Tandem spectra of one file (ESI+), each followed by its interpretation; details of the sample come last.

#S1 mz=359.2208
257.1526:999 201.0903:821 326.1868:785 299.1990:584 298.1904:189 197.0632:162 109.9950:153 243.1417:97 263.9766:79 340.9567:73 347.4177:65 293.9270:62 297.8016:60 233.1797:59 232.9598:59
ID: Ion C22H31O4+, likely [M+H]+ of C22H30O4; structure open. Confidence 0.90. RT = 2.9 min.
Peak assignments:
201.0903 C13H13O2+
257.1526 C17H21O2+
298.1904 C20H26O2+•
299.1990 C20H27O2+ (C2H4O2 lost)
326.1868 C21H26O3+•
Ranked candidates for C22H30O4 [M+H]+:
CCCC(CC(=O)O)c1c2c(cc3c1OC(C)C(C)C3)C=CC(C)(C)O2 (in silico): 0.05
CC(=O)OC1CC(C)(C)C2CC(=O)c3cc(C(C)C)c(O)cc3C2(C)C1: 0.05
COC(=O)C1(C)CCCC2(C)c3ccc(C(C)C)c(OC)c3C(=O)CC12: 0.05
not listed: 0.85

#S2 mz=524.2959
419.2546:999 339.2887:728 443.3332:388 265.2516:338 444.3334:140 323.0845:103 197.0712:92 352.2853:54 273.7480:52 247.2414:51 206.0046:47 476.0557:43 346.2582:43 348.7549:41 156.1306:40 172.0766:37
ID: Composition C24H47NO9P+; not identified further. Class: Glycerophospholipids. Confidence 0.96. RT = 3.4 min.
Peak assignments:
206.0046 C2H9NO8P+
247.2414 C18H31+
265.2516 C18H33O+
339.2887 C21H39O3+
346.2582 C18H36NO5+
352.2853 C21H38NO3+
419.2546 C21H40O6P+

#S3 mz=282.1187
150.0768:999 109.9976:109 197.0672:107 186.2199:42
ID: Composition C11H16N5O4+; not identified further. Confidence 1.00. RT = 5.4 min.
Peak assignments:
109.9976 C3N3O2+
150.0768 C6H8N5+

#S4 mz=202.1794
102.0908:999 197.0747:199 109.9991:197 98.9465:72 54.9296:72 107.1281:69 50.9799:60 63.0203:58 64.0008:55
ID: Composition C11H24NO2+; not identified further. Confidence 0.98. RT = 6.8 min.
Peak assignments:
102.0908 C5H12NO+
Ranked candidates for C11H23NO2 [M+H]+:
4-Hydroxy-1-(2-hydroxyethyl)-2,2,6,6-tetramethylpiperidine, CC1(C)CC(O)CC(C)(C)N1CCO: 0.11
not listed: 0.89

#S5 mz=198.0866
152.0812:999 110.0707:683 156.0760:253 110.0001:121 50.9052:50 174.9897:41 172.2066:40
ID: N-Acetylhistidine, CC(=O)NC(Cc1cnc[nH]1)C(=O)O; C8H11N3O3, [M+H]+. No standard was run. Class: Carboxylic acids and derivatives. Confidence 0.91. RT = 7.5 min.
Peak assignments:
110.0707 C5H8N3+ histidine immonium
152.0812 C7H10N3O+ (CH2O2 lost)
156.0760 C6H10N3O2+ (C2H2O lost)
Ranked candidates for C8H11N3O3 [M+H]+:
N-Acetylhistidine, CC(=O)NC(Cc1cnc[nH]1)C(=O)O: 0.91
not listed: 0.09

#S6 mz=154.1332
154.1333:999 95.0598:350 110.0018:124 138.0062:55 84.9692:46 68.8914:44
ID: Ion C8H16N3+, likely [M+H]+ of C8H15N3; structure open. Confidence 0.90. RT = 10.0 min.
Peak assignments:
95.0598 C5H7N2+ (C3H9N lost)
154.1333 C8H16N3+ (precursor)
Ranked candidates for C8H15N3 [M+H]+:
CNCCCc1nc[nH]c1C (in silico): 0.07
N-[(1-methylpyrazol-4-yl)methyl]propan-2-amine, CC(C)NCc1cnn(C)c1: 0.03
not listed: 0.90

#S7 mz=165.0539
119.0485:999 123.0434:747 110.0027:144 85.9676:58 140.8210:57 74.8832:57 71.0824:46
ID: Composition C9H9O3+; not identified further. Confidence 0.97. RT = 10.4 min.
Peak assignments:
119.0485 C8H7O+ (CH2O2 lost)
123.0434 C7H7O2+ (C2H2O lost)

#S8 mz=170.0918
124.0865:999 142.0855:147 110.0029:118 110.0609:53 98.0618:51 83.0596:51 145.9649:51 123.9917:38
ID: Ion C7H12N3O2+, likely [M+H]+ of C7H11N3O2; structure open. Confidence 0.97. RT = 11.0 min.
Peak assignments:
83.0596 C4H7N2+ (C3H5NO2 lost)
124.0865 C6H10N3+ (CH2O2 lost)
Ranked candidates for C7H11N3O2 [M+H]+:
N-Methylhistidine, CNC(Cc1cnc[nH]1)C(=O)O: 0.17
1-Methyl-L-histidine, Cn1cnc(CC(N)C(=O)O)c1: 0.07
3-(1H-imidazol-2-yl)-2-(methylamino)propanoic acid, CNC(Cc1ncc[nH]1)C(=O)O (in silico): 0.04
not listed: 0.72

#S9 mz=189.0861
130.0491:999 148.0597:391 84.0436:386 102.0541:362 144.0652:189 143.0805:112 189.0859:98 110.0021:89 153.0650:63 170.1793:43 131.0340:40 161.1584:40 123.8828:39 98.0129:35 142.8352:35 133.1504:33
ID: Composition C7H13N2O4+; not identified further. Confidence 1.00. RT = 11.2 min.
Peak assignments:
84.0436 C4H6NO+
102.0541 C4H8NO2+ (C3H5NO2 lost)
130.0491 C5H8NO3+ (C2H5NO lost)
143.0805 C6H11N2O2+ (CH2O2 lost)
144.0652 C6H10NO3+ (CH3NO lost)
148.0597 C5H10NO4+ (C2H3N lost)
153.0650 C7H9N2O2+ (2 H2O lost)
189.0859 C7H13N2O4+ (precursor)

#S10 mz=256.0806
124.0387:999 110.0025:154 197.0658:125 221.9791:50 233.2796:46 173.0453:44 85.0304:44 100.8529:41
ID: Ion C11H14NO6+, likely [M+H]+ of C11H13NO6; structure open. Confidence 0.91. RT = 11.3 min.
Peak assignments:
124.0387 C6H6NO2+
Ranked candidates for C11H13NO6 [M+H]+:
ribosylnicotinic acid, O=C([O-])c1ccc[n+](C2OC(CO)C(O)C2O)c1: 0.46
O=C([O-])c1ccc[n+](C2OCC(O)C(O)C2O)c1: 0.10
O=C(OC1OC(CO)C(O)C1O)c1cccnc1: 0.06
not listed: 0.38

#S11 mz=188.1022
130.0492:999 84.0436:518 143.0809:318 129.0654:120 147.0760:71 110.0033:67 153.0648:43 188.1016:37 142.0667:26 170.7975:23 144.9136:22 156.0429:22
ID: Ion C7H14N3O3+, likely [M+H]+ of C7H13N3O3; structure open. Confidence 0.93. RT = 11.7 min.
Peak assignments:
84.0436 C4H6NO+
129.0654 C5H9N2O2+ (C2H5NO lost)
130.0492 C5H8NO3+ (C2H6N2 lost)
143.0809 C6H11N2O2+ (CH3NO lost)
147.0760 C5H11N2O3+ (C2H3N lost)
153.0648 C7H9N2O2+ (H2O + NH3 lost)
188.1016 C7H14N3O3+ (precursor)
Ranked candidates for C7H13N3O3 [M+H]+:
CC(=N)NC(=O)CCC(N)C(=O)O (in silico): 0.11
C=C(N)NC(CCC(N)=O)C(=O)O (in silico): 0.06
not listed: 0.83

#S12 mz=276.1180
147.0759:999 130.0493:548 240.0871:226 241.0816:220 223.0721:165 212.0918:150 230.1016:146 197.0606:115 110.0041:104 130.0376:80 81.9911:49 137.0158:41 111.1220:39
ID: Composition C10H18N3O6+; not identified further. Class: Carboxylic acids and derivatives. Confidence 1.00. RT = 12.8 min.
Peak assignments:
81.9911 C3NO2+
130.0493 C5H8NO3+
147.0759 C5H11N2O3+
241.0816 C10H13N2O5+ (H2O + NH3 lost)

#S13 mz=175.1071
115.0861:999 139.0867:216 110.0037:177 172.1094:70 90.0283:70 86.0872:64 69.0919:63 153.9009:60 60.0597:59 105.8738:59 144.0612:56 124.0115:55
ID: Ion C7H15N2O3+, likely [M+H]+ of C7H14N2O3; structure open. Confidence 0.96. RT = 13.0 min.
Peak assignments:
115.0861 C5H11N2O+ (C2H4O2 lost)
139.0867 C7H11N2O+ (2 H2O lost)
Ranked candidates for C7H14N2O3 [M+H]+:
N-Alpha-Acetyl-Ornithine, CC(=O)NC(CCCN)C(=O)O: 0.13
not listed: 0.87

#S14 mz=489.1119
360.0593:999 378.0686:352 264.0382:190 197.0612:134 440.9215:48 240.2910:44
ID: Composition C14H27N4O11P2+; not identified further. Confidence 1.00. RT = 13.1 min

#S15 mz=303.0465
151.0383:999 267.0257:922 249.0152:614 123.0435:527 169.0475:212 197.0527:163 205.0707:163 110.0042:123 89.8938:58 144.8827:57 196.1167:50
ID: Ion C8H16O10P+, likely [M+H]+ of C8H15O10P; structure open. Confidence 0.96. RT = 14.0 min.
Peak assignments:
123.0435 C7H7O2+
151.0383 C8H7O3+
205.0707 C8H13O6+ (H3PO4 lost)
249.0152 C8H10O7P+ (3 H2O lost)
267.0257 C8H12O8P+ (2 H2O lost)
Ranked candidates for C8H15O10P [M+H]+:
O=C(O)CC1OC(COP(=O)(O)O)C(O)C(O)C1O: 0.09
O=C(O)C(=O)CC(O)CC(O)C(O)COP(=O)(O)O (in silico): 0.04
not listed: 0.87

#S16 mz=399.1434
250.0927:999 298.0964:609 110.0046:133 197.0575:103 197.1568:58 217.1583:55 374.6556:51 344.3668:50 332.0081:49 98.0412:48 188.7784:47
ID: Composition C15H23N6O5S+; not identified further. Class: 5'-deoxyribonucleosides. Confidence 1.00. RT = 15.1 min.
Peak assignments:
110.0046 C5H4NS+
250.0927 C10H12N5O3+
298.0964 C11H16N5O3S+

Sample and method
Sample origin: Schizosaccharomyces pombe
MS platform: LTQ Orbitrap Classic (Thermo Scientific)
Sample metadata: material: cell extract
Data set: MetaboLights MTBLS316 - GNPS Specific biomarkers for stochastic division patterns and starvation-induced quiescence under limited glucose levels in fission yeast
Keywords: Schizosaccharomyces pombe
Accession: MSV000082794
